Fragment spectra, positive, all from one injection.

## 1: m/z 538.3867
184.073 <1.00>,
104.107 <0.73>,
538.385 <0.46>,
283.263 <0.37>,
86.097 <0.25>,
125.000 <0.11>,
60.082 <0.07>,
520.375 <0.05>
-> Fragments: 184.073 C5H15NO4P+, 125.000 C2H6O4P+, 104.107 C5H14NO+, 86.097 C5H12N+. Level 3: LPC 19:0 | C27H56NO7P | [M+H]+. Branching and the place of the chain on the backbone are not determined. Elutes at 5.4 min.

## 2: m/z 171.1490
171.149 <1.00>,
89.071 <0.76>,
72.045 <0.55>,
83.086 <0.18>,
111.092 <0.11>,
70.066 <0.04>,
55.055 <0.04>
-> Assigned ions: 89.071 C3H9N2O+, 72.045 C3H6NO+. Likely formula C9H18N2O ([M+H]+, ion C9H19N2O+). Elutes at 5.5 min.
Possible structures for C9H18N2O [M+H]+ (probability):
3-Cyclohexyl-1,1-dimethylurea, CN(C)C(=O)NC1CCCCC1 (0.28)
not listed (0.72)

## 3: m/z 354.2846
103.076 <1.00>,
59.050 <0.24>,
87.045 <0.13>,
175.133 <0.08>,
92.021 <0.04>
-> Likely formula C17H36O6 ([M+NH4]+, ion C17H40NO6+). Likely class: Organooxygen compounds. Elutes at 5.5 min.
Possible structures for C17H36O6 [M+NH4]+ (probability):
CCCCOCCOCCOCOCCOCCOCCCC (0.42)
not listed (0.58)

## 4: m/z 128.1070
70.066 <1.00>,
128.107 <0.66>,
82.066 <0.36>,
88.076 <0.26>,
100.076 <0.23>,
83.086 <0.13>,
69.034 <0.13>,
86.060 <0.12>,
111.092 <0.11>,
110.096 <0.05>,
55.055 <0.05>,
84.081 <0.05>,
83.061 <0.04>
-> Assigned ions: 100.076 C5H10NO+, 88.076 C4H10NO+, 83.086 C6H11+, 82.066 C5H8N+, 70.066 C4H8N+, 69.034 C4H5O+. The ion is C7H14NO+. Elutes at 5.5 min.

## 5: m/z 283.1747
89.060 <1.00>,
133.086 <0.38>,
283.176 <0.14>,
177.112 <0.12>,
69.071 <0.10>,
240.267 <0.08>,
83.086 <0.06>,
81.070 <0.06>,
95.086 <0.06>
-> Peaks explained: 177.112 C8H17O4+, 133.086 C6H13O3+, 89.060 C4H9O2+, 83.086 C6H11+, 81.070 C6H9+, 69.071 C5H9+. Hexaethylene glycol, OCCOCCOCCOCCOCCOCCO or a close isomer (C12H26O7, [M+H]+). Likely class: Organooxygen compounds. Elutes at 5.5 min.
Possible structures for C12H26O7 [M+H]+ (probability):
Hexaethylene glycol, OCCOCCOCCOCCOCCOCCO (0.46)
not listed (0.54)

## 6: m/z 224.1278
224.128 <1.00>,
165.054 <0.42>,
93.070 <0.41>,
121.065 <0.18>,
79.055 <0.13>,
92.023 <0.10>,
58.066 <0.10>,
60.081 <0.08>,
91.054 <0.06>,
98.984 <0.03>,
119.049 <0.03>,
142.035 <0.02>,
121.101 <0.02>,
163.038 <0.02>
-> Peaks explained: 165.054 C9H9O3+, 93.070 C7H9+. The ion is C12H18NO3+. Elutes at 5.5 min.
Possible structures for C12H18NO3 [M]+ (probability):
tyrosine betaine, C[N+](C)(C)C(Cc1ccc(O)cc1)C(=O)O (0.10)
C[N+](C)(C)CC(OC(=O)O)c1ccccc1 (in silico) (0.05)
not listed (0.85)

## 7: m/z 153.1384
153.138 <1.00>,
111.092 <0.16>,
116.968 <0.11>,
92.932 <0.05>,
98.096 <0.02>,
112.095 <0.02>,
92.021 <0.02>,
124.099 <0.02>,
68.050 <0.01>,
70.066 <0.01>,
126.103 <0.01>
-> Main product ions: 111.092 C6H11N2+, 98.096 C6H12N+. The ion is C9H17N2+. Elutes at 5.5 min.

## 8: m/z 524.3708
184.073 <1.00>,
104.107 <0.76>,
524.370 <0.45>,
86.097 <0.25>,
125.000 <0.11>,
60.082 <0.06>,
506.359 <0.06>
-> Fragments: 184.073 C5H15NO4P+, 104.107 C5H14NO+, 86.097 C5H12N+. lysophosphatidylcholine; LPC 18:0; C26H54NO7P; [M+H]+. Elutes at 5.6 min.

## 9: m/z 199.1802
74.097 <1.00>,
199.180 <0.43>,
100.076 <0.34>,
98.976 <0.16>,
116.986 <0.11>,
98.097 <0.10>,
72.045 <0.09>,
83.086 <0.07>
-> Main product ions: 100.076 C5H10NO+, 74.097 C4H12N+. Likely formula C11H22N2O ([M+H]+, ion C11H23N2O+). Elutes at 5.6 min.
Possible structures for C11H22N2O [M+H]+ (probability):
3-cyclohexyl-1,1-diethylurea, CCN(CC)C(=O)NC1CCCCC1 (0.14)
not listed (0.86)

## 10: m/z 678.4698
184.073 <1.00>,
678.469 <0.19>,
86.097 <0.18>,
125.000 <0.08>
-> Fragments: 184.073 C5H15NO4P+, 125.000 C2H6O4P+, 86.097 C5H12N+. The ion is C35H69NO9P+. Likely class: Glycerophospholipids. Elutes at 5.6 min.

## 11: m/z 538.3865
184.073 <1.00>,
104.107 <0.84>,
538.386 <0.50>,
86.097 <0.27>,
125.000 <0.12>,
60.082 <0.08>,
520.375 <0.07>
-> Fragments: 184.073 C5H15NO4P+, 104.107 C5H14NO+. [M+H]+ of LPC 19:0, C27H56NO7P (rule-based lipid annotation). Elutes at 5.6 min.

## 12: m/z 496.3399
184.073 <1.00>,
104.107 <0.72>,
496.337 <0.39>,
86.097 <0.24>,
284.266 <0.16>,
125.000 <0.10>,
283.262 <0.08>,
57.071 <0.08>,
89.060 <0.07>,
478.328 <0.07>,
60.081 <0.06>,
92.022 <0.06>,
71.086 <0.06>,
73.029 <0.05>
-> Peaks explained: 184.073 C5H15NO4P+, 125.000 C2H6O4P+, 104.107 C5H14NO+, 86.097 C5H12N+. LPC 16:0, C24H50NO7P, [M+H]+; lysophosphatidylcholine by its class-specific fragments. Branching and the place of the chain on the backbone are not determined. Elutes at 5.6 min.

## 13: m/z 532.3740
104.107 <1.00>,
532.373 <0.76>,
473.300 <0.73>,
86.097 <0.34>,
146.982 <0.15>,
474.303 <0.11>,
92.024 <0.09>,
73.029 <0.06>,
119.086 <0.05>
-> Losses: C3H9N (trimethylamine) to 473.300. Marker ions: 104.107 choline. [M+Na]+ of LPC O-18:0, C26H56NO6P; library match, given at the level the spectrum supports. Compound class: ether lysophosphatidylcholine. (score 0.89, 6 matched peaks). Elutes at 5.6 min.

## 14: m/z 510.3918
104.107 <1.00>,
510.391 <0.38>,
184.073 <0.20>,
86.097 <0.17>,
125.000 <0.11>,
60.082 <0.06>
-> Characteristic ions: 184.073 phosphocholine head group, 104.107 choline. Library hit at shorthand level: LPC O-18:0 | C26H56NO6P | [M+H]+. Compound class: ether lysophosphatidylcholine. Elutes at 5.6 min.

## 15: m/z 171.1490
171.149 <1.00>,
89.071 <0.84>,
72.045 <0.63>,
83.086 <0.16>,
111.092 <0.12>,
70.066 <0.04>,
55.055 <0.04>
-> Fragments: 111.092 C6H11N2+, 89.071 C3H9N2O+, 83.086 C6H11+, 72.045 C3H6NO+. Likely formula C9H18N2O ([M+H]+, ion C9H19N2O+). Elutes at 5.6 min.
Possible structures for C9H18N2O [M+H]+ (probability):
3-Cyclohexyl-1,1-dimethylurea, CN(C)C(=O)NC1CCCCC1 (0.28)
not listed (0.72)

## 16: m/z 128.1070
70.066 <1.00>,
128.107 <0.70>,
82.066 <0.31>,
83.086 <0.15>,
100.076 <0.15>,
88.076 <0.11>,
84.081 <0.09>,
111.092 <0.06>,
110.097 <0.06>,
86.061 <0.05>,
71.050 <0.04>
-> Assigned ions: 100.076 C5H10NO+, 88.076 C4H10NO+, 84.081 C5H10N+, 83.086 C6H11+, 82.066 C5H8N+, 70.066 C4H8N+. The ion is C7H14NO+. Elutes at 5.6 min.

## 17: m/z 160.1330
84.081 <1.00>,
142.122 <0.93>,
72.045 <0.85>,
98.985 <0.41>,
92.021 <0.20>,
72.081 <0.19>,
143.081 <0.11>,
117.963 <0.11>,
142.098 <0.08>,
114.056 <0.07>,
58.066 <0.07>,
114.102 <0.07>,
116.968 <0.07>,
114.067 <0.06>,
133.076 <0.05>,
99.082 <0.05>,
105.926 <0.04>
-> Fragment formulas: 142.122 C8H16NO+, 84.081 C5H10N+. The ion is C8H18NO2+. Elutes at 5.7 min.

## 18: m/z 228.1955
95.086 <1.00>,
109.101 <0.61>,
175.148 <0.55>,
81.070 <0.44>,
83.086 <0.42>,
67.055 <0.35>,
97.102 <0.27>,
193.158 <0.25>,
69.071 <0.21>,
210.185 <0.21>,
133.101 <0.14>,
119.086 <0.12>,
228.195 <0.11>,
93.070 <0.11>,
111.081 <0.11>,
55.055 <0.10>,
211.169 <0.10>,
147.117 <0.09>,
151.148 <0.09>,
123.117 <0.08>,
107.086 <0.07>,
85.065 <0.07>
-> The ion is C13H26NO2+. Likely class: Fatty Acyls. Elutes at 5.7 min.

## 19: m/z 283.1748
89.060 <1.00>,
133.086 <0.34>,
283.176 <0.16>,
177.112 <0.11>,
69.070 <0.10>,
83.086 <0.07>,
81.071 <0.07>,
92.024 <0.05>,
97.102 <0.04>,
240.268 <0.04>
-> Assigned ions: 133.086 C6H13O3+, 89.060 C4H9O2+. Hexaethylene glycol, OCCOCCOCCOCCOCCOCCO or a close isomer (C12H26O7, [M+H]+). Likely class: Organooxygen compounds. Elutes at 5.7 min.
Possible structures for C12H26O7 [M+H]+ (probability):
Hexaethylene glycol, OCCOCCOCCOCCOCCOCCO (0.46)
not listed (0.54)

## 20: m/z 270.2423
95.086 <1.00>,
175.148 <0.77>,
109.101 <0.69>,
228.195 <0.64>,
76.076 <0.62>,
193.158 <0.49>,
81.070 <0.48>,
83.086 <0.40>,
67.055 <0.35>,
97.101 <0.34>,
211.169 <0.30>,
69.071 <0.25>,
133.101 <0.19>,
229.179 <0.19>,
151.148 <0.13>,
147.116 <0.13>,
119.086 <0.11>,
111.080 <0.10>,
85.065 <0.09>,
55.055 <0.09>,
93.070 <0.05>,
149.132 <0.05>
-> Assigned ions: 175.148 C13H19+, 95.086 C7H11+. The ion is C16H32NO2+. Elutes at 5.7 min.

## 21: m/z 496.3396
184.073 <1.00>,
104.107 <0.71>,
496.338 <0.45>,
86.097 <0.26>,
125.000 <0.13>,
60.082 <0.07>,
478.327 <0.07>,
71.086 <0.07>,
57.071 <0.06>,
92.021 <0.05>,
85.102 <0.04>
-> Main product ions: 184.073 C5H15NO4P+, 104.107 C5H14NO+, 86.097 C5H12N+. Fragments are those of a lysophosphatidylcholine. Mass fits LPC 16:0, C24H50NO7P, as [M+H]+. The spectrum gives chain length, not branching or attachment site. Elutes at 5.7 min.

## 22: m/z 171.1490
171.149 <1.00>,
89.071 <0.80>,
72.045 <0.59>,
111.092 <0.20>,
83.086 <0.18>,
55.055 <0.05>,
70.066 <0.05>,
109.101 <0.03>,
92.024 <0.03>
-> Main product ions: 111.092 C6H11N2+, 89.071 C3H9N2O+, 72.045 C3H6NO+. Likely formula C9H18N2O ([M+H]+, ion C9H19N2O+). Elutes at 5.8 min.
Possible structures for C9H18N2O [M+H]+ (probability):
3-Cyclohexyl-1,1-dimethylurea, CN(C)C(=O)NC1CCCCC1 (0.28)
not listed (0.72)

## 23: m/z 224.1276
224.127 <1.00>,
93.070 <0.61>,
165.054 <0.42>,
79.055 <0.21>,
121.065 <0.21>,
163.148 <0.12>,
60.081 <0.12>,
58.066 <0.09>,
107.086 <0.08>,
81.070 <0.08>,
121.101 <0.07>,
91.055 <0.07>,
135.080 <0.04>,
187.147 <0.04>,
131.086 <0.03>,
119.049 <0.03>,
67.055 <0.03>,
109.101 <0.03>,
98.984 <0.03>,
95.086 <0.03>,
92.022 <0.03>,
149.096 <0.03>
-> Fragment formulas: 165.054 C9H9O3+, 93.070 C7H9+, 79.055 C6H7+. The ion is C12H18NO3+. Elutes at 5.8 min.
Possible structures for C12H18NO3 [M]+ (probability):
tyrosine betaine, C[N+](C)(C)C(Cc1ccc(O)cc1)C(=O)O (0.10)
C[N+](C)(C)CC(OC(=O)O)c1ccccc1 (in silico) (0.05)
not listed (0.85)

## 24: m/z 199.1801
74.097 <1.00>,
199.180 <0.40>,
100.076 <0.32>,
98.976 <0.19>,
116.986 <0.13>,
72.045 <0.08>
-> Assigned ions: 100.076 C5H10NO+, 74.097 C4H12N+, 72.045 C3H6NO+. Likely formula C11H22N2O ([M+H]+, ion C11H23N2O+). Elutes at 5.8 min.
Possible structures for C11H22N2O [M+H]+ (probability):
3-cyclohexyl-1,1-diethylurea, CCN(CC)C(=O)NC1CCCCC1 (0.13)
not listed (0.87)

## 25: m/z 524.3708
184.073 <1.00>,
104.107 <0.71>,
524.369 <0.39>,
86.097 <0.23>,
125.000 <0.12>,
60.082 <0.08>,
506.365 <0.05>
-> Main product ions: 184.073 C5H15NO4P+, 104.107 C5H14NO+, 86.097 C5H12N+. Fragments are those of a lysophosphatidylcholine. Mass fits LPC 18:0, C26H54NO7P, as [M+H]+. Elutes at 5.9 min.

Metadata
MS platform: Q-Exactive MS
Study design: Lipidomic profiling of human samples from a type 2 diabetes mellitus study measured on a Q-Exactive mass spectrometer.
Run type: pooled QC
Data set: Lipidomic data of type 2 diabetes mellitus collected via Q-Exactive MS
Keywords: metabolomics
